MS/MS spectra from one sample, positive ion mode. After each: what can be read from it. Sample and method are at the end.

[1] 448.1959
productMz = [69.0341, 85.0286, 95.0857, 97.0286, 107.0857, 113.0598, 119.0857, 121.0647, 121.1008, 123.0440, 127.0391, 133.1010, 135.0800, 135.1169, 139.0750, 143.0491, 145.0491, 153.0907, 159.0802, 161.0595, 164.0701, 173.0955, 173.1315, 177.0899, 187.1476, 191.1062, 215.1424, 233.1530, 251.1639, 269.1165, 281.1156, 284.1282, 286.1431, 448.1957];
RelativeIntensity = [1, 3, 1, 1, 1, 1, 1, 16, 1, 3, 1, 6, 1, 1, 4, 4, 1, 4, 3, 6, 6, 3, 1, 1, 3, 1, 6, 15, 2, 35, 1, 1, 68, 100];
annotation = ["", "C4H5O2+", "", "", "", "", "", "C8H9O+", "", "", "", "C10H13+", "", "", "C8H11O2+", "C10H7O+", "", "C9H13O2+", "C11H11O+", "C10H9O2+", "C9H10NO2+", "C12H13O+", "", "", "C14H19+", "", "C15H19O+", "C15H21O2+", "", "C17H17O3+", "", "", "C17H20NO3+", "C23H30NO8+ precursor"]
ID: C23H30NO8+; most likely C23H29NO8 as [M+H]+. No structure assigned. Class: Isoquinolines and derivatives. Estimated probability 0.97. Observed at 4.0 min.

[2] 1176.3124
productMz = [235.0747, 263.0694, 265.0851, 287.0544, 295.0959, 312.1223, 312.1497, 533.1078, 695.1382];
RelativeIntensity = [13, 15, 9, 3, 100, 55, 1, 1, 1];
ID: Not annotated. Observed at 4.0 min.

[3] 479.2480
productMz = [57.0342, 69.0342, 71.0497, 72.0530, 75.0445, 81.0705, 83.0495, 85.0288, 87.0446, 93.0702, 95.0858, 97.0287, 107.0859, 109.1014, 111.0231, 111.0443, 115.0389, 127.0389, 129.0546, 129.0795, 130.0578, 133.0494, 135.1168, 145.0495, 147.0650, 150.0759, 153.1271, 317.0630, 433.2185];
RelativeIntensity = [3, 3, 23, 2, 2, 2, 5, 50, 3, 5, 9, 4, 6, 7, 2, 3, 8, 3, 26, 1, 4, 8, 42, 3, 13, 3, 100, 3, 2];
annotation = ["", "", "C4H7O+", "", "", "", "C5H7O+", "C4H5O2+", "", "C7H9+", "C7H11+", "", "C8H11+", "C8H13+", "", "", "C5H7O3+", "", "C6H9O3+", "", "", "C5H9O4+", "C10H15+", "", "C6H11O4+", "", "C10H17O+", "", ""]
ID: Composition C22H39O11+; not identified further. Estimated probability 0.99. Observed at 4.1 min.

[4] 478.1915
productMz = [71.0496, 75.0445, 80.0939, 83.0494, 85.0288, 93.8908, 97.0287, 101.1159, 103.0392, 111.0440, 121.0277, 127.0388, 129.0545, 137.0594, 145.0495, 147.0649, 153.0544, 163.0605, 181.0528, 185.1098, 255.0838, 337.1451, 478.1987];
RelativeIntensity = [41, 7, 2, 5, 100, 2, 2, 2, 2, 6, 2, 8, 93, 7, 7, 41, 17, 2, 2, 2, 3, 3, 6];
annotation = ["C4H7O+", "C3H7O2+", "", "C5H7O+", "C4H5O2+", "", "C5H5O2+", "", "C4H7O3+", "C6H7O2+", "", "C6H7O3+", "C6H9O3+", "", "C6H9O4+", "C6H11O4+", "C8H9O3+", "", "", "", "", "", ""]
ID: C20H28O12, [M+NH4]+, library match (level 2). SMILES COC(=O)c1ccccc1OC1OC(CO)C(O)C(O)C1OC1OC(C)C(O)C(O)C1O Regioisomers cannot be ruled out by MS2. (Organic oxygen compounds > Organooxygen compounds). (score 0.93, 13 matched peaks). Observed at 4.1 min.

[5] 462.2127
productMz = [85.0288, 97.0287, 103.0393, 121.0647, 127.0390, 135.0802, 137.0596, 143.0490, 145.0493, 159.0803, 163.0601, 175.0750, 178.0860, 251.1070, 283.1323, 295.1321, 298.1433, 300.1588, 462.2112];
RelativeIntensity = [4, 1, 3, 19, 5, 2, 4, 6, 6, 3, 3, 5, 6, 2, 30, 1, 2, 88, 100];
annotation = ["C4H5O2+", "", "", "C8H9O+", "C6H7O3+", "", "C8H9O2+", "C10H7O+", "C6H9O4+", "", "", "C11H11O2+", "C10H12NO2+", "", "C18H19O3+", "", "", "C18H22NO3+", "C24H32NO8+ precursor"]
ID: C24H32NO8+; most likely C24H31NO8 as [M+H]+. No structure assigned. Class: Isoquinolines and derivatives. Estimated probability 0.99. Observed at 4.1 min.

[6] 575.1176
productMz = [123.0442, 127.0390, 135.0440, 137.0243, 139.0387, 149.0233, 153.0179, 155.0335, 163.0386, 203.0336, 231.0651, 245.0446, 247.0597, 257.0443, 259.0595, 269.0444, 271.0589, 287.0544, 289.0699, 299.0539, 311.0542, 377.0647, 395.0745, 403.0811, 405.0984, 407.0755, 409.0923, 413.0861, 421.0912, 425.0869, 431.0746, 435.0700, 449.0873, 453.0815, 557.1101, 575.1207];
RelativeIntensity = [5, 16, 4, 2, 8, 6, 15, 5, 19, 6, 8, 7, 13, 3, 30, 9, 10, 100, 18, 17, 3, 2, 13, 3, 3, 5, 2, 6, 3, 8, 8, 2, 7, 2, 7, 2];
annotation = ["C7H7O2+", "C6H7O3+", "", "", "C7H7O3+", "C8H5O3+", "C7H5O4+", "C7H7O4+", "C9H7O3+", "C11H7O4+", "C13H11O4+", "C13H9O5+", "C13H11O5+", "", "C14H11O5+", "C15H9O5+", "C15H11O5+", "C15H11O6+", "C15H13O6+", "C16H11O6+", "", "", "C21H15O8+", "", "", "C22H15O8+", "", "C21H17O9+", "", "C22H17O9+", "C24H15O8+", "", "C24H17O9+", "", "C30H21O11+ loss of H2O", "C30H23O12+ precursor"]
ID: C30H23O12+; most likely C30H22O12 as [M+H]+. No structure assigned. Estimated probability 0.98. Observed at 4.1 min.
Ranked candidates for C30H22O12 [M+H]+: O=C1Cc2c(O)cc3c(c2OC1c1ccc(O)c(O)c1)C1c2c(O)cc(O)cc2OC(c2ccc(O)c(O)c2)(O3)C1O (in silico): 0.06; O=C1Cc2c(O)cc(O)c(C3C(=O)C(c4ccc(O)c(O)c4)Oc4cc(O)cc(O)c43)c2OC1c1ccc(O)c(O)c1: 0.04; not listed: 0.90

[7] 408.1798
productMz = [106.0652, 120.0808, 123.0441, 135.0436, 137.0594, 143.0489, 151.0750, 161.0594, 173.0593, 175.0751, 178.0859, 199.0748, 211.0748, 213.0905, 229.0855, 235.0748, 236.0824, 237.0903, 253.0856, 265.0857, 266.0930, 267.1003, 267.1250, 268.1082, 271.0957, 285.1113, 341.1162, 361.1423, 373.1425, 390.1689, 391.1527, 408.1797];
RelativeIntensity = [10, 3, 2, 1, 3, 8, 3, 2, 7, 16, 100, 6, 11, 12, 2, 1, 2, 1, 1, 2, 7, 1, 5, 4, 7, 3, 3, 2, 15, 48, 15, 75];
annotation = ["C7H8N+", "", "", "", "", "C10H7O+", "", "", "C11H9O2+", "C11H11O2+", "C10H12NO2+", "C13H11O2+", "C14H11O2+", "C14H13O2+", "", "", "", "", "", "", "", "", "", "", "C16H15O4+", "", "", "", "C24H21O4+ loss of H2O + NH3", "C24H24NO4+ loss of H2O", "C24H23O5+ loss of NH3", "C24H26NO5+ precursor"]
ID: C24H26NO5+; most likely C24H25NO5 as [M+H]+. No structure assigned. Class: Isoquinolines and derivatives. Estimated probability 1.00. Observed at 4.2 min.
Ranked candidates for C24H25NO5 [M+H]+: COc1cc2c(cc1O)C(Cc1ccc(Oc3cc(CO)ccc3O)cc1)NCC2 (in silico): 0.21; not listed: 0.79

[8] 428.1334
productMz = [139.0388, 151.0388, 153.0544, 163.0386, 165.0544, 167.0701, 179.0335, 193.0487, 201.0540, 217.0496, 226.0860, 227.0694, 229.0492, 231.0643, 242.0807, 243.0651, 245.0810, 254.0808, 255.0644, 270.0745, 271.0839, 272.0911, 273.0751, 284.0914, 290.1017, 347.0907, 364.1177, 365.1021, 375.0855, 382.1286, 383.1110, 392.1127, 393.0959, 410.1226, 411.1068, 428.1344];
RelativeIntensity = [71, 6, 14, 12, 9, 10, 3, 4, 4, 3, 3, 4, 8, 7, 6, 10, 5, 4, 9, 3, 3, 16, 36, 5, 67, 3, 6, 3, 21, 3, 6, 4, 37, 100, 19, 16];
annotation = ["C7H7O3+", "C8H7O3+", "C8H9O3+", "C9H7O3+", "C9H9O3+", "C9H11O3+", "", "", "C12H9O3+", "", "", "C14H11O3+", "C13H9O4+", "C13H11O4+", "C14H12NO3+", "C14H11O4+", "C14H13O4+", "", "C15H11O4+", "", "", "C15H14NO4+", "C15H13O5+", "C16H14NO4+", "C15H16NO5+", "", "C21H18NO5+ loss of CH2O2 + H2O", "", "C22H15O6+ loss of 2 H2O + NH3", "", "C21H19O7+ loss of CH3NO", "", "C22H17O7+ loss of H2O + NH3", "C22H20NO7+ loss of H2O", "C22H19O8+ loss of NH3", "C22H22NO8+ precursor"]
ID: C22H22NO8+; most likely C22H21NO8 as [M+H]+. No structure assigned. Estimated probability 0.91. Observed at 4.2 min.

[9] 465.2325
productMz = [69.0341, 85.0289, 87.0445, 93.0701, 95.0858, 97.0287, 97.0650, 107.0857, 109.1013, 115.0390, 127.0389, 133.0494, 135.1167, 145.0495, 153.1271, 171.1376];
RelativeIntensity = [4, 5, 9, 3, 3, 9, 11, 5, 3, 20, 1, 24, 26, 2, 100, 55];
annotation = ["C4H5O+", "C4H5O2+", "C4H7O2+", "", "", "C5H5O2+", "C6H9O+", "C8H11+", "", "C5H7O3+", "", "C5H9O4+", "C10H15+", "", "C10H17O+", "C10H19O2+"]
ID: Composition C21H37O11+; not identified further. Estimated probability 1.00. Observed at 4.2 min.

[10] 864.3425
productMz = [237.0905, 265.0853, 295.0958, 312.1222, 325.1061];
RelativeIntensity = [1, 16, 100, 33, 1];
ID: Unassigned. Observed at 4.2 min.

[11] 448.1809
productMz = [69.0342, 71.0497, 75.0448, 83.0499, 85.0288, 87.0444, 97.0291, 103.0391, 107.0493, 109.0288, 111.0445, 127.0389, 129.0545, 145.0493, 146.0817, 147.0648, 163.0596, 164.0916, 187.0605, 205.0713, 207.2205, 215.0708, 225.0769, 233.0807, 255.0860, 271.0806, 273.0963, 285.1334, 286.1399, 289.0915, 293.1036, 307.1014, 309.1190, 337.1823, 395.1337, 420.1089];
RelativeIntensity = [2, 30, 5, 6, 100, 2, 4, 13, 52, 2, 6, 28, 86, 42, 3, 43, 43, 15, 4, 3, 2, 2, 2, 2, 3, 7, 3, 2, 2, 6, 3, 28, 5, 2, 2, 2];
annotation = ["", "C4H7O+", "C3H7O2+", "C5H7O+", "C4H5O2+", "", "C5H5O2+", "C4H7O3+", "C7H7O+", "", "C6H7O2+", "C6H7O3+", "C6H9O3+", "C6H9O4+", "", "C6H11O4+", "C6H11O5+", "C6H14NO4+", "", "", "", "", "", "", "", "C12H15O7+", "", "", "", "C12H17O8+", "", "C12H19O9+", "C12H21O9+", "", "", ""]
ID: C19H30NO11+; most likely C19H26O11 as [M+NH4]+. No structure assigned. Class: Organooxygen compounds. Estimated probability 0.94. Observed at 4.2 min.
Ranked candidates for C19H26O11 [M+NH4]+: CC1OC(OCC2OC(OC(=O)c3ccccc3)C(O)C(O)C2O)C(O)C(O)C1O (in silico): 0.11; not listed: 0.89

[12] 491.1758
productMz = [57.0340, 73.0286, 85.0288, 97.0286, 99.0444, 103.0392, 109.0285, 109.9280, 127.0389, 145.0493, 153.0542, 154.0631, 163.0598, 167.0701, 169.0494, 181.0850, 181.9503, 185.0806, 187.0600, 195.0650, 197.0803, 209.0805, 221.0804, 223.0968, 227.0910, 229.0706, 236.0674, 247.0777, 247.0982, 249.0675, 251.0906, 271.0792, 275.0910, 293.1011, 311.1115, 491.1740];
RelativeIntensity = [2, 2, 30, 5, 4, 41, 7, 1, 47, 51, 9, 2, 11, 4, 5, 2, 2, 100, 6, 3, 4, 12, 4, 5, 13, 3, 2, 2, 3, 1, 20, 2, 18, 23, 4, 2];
annotation = ["", "", "C4H5O2+", "C5H5O2+", "", "C4H7O3+", "C6H5O2+", "", "C6H7O3+", "C6H9O4+", "C8H9O3+", "", "C6H11O5+", "", "C8H9O4+", "", "", "C9H13O4+", "C8H11O5+", "", "", "C11H13O4+", "C12H13O4+", "C12H15O4+", "C11H15O5+", "", "", "", "", "", "C13H15O5+", "", "", "C15H17O6+", "C15H19O7+", "C21H31O13+ precursor"]
ID: C21H31O13+; most likely C21H30O13 as [M+H]+. No structure assigned. Class: Saccharolipids. Estimated probability 0.99. Observed at 4.4 min.
Ranked candidates for C21H30O13 [M+H]+: COc1cc(OC2OC(COC(=O)CC(C)(O)CC(=O)O)C(O)C(O)C2O)cc(OC)c1OC (in silico): 0.21; not listed: 0.79

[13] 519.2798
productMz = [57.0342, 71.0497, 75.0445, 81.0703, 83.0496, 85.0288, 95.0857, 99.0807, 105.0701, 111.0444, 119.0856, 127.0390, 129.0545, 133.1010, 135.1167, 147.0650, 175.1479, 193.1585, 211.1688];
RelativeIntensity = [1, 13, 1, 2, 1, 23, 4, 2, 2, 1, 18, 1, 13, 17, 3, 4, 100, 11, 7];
annotation = ["", "C4H7O+", "", "", "", "C4H5O2+", "", "", "", "", "C9H11+", "", "C6H9O3+", "C10H13+", "", "C6H11O4+", "C13H19+", "C13H21O+", "C13H23O2+"]
ID: Composition C25H43O11+; not identified further. Estimated probability 0.99. Observed at 4.4 min.

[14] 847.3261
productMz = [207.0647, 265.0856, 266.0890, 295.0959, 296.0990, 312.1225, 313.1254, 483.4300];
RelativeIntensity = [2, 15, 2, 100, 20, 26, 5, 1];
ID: Not annotated. Observed at 4.5 min.

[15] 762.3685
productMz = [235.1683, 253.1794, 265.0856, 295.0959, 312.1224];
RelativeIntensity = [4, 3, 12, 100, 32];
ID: Unassigned. Observed at 4.5 min.

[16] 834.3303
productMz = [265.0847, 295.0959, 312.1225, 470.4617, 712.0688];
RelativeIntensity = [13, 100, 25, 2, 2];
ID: No confident match or formula. Observed at 4.5 min.

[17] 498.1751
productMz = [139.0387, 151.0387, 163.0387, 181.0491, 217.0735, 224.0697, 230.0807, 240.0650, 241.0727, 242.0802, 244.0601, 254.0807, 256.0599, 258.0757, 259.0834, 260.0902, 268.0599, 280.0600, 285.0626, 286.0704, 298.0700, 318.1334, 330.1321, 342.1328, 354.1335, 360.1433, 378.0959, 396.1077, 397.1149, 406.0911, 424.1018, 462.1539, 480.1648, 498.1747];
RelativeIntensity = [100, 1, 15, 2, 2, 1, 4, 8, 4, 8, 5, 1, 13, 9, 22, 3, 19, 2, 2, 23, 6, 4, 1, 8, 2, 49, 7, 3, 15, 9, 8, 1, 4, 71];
annotation = ["C7H7O3+", "", "C9H7O3+", "", "", "", "C13H12NO3+", "C14H10NO3+", "", "C14H12NO3+", "C13H10NO4+", "", "C14H10NO4+", "C14H12NO4+", "C14H13NO4+•", "", "C15H10NO4+", "", "", "C15H12NO5+", "C16H12NO5+", "C17H20NO5+", "", "C19H20NO5+", "", "C19H22NO6+", "C21H16NO6+", "", "C21H19NO7+•", "", "C22H18NO8+ loss of C4H10O", "", "", "C26H28NO9+ precursor"]
ID: C26H28NO9+; most likely C26H27NO9 as [M+H]+. No structure assigned. Estimated probability 0.90. Observed at 4.5 min.

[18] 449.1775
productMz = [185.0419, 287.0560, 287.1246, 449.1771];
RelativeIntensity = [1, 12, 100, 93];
annotation = ["", "", "C15H20NaO4+", "C21H30NaO9+ precursor"]
ID: C21H30NaO9+; most likely C21H30O9 as [M+Na]+. No structure assigned. Estimated probability 0.98. Observed at 4.6 min.

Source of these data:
Species: Laurus nobilis
Acquired on: Orbitrap Fusion
Material: stem
Setting: botanical garden, adult live plants
Dataset: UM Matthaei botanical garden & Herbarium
